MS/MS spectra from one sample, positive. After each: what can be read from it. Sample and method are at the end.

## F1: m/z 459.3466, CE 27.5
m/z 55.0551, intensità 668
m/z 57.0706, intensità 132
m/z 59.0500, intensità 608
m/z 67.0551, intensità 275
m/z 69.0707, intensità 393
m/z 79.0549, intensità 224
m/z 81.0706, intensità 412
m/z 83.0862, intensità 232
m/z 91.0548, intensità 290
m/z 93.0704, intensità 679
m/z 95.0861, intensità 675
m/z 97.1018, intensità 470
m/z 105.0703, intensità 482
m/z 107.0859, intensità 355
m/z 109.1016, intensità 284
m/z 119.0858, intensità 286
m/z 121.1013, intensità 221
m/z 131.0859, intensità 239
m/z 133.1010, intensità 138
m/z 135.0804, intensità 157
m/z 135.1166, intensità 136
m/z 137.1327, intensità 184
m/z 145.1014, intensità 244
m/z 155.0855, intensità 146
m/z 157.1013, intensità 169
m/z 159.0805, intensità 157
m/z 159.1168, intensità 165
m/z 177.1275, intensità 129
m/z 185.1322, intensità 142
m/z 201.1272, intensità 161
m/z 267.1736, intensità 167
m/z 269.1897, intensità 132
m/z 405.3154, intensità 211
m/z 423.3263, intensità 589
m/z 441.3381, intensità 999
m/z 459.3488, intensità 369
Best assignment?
Ion formula C29H47O4+; adduct and structure open. (p = 0.99).
Annotated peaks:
  459.3488: C29H47O4+ precursor
  441.3381: C29H45O3+ (H2O lost)
  423.3263: C29H43O2+ (2 H2O lost)
  405.3154: C29H41O+ (3 H2O lost)
  201.1272: C14H17O+
  185.1322: C14H17+
  177.1275: C12H17O+
  159.1168: C12H15+
  159.0805: C11H11O+
  157.1013: C12H13+
  155.0855: C12H11+
  145.1014: C11H13+
  137.1327: C10H17+
  135.1166: C10H15+
  135.0804: C9H11O+
  133.1010: C10H13+
  131.0859: C10H11+
  121.1013: C9H13+
  119.0858: C9H11+
  109.1016: C8H13+
  107.0859: C8H11+
  105.0703: C8H9+
  97.1018: C7H13+
  95.0861: C7H11+
  93.0704: C7H9+
  91.0548: C7H7+
  83.0862: C6H11+
  81.0706: C6H9+
  79.0549: C6H7+
  69.0707: C5H9+
  67.0551: C5H7+
  59.0500: C3H7O+
  57.0706: C4H9+
  55.0551: C4H7+

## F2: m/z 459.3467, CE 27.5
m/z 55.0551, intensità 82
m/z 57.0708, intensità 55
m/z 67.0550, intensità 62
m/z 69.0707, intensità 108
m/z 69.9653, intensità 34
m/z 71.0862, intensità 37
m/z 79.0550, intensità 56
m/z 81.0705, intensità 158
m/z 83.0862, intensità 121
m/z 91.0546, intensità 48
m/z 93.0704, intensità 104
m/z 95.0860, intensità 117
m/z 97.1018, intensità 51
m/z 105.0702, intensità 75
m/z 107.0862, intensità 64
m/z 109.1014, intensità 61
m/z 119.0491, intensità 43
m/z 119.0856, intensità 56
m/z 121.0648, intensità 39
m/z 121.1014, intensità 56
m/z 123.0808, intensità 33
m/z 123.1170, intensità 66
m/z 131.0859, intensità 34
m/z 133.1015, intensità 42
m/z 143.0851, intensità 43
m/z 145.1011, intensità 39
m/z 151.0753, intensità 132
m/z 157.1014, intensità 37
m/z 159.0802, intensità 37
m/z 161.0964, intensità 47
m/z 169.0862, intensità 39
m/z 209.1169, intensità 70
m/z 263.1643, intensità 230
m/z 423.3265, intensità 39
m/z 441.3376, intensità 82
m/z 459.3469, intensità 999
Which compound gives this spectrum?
Ion formula C29H47O4+; adduct and structure open. (p = 0.99).
Annotated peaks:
  459.3469: C29H47O4+ precursor
  441.3376: C29H45O3+ (H2O lost)
  423.3265: C29H43O2+ (2 H2O lost)
  263.1643: C16H23O3+
  209.1169: C12H17O3+
  169.0862: C9H13O3+
  161.0964: C11H13O+
  159.0802: C11H11O+
  157.1014: C12H13+
  151.0753: C9H11O2+
  145.1011: C11H13+
  143.0851: C11H11+
  133.1015: C10H13+
  131.0859: C10H11+
  123.1170: C9H15+
  123.0808: C8H11O+
  121.1014: C9H13+
  121.0648: C8H9O+
  119.0856: C9H11+
  119.0491: C8H7O+
  109.1014: C8H13+
  107.0862: C8H11+
  105.0702: C8H9+
  97.1018: C7H13+
  95.0860: C7H11+
  93.0704: C7H9+
  91.0546: C7H7+
  83.0862: C6H11+
  81.0705: C6H9+
  79.0550: C6H7+
  71.0862: C5H11+
  69.0707: C5H9+
  67.0550: C5H7+
  57.0708: C4H9+
  55.0551: C4H7+

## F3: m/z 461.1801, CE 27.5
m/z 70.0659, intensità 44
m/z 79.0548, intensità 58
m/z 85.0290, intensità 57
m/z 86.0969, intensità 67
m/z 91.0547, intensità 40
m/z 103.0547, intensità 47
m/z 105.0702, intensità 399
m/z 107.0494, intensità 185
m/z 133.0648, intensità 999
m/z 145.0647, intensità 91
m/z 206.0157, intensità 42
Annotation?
Ion formula C24H29O9+; adduct and structure open. (p = 1.00).
Annotated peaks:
  145.0647: C10H9O+
  133.0648: C9H9O+
  107.0494: C7H7O+
  105.0702: C8H9+
  103.0547: C8H7+
  91.0547: C7H7+
  85.0290: C4H5O2+
  79.0548: C6H7+

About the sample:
Study organism: Cucurbita moschata
Mass spectrometer: Q Exactive
Study: Reference metabolome of Cucurbita moschata, several tissues, redundant spectra removed
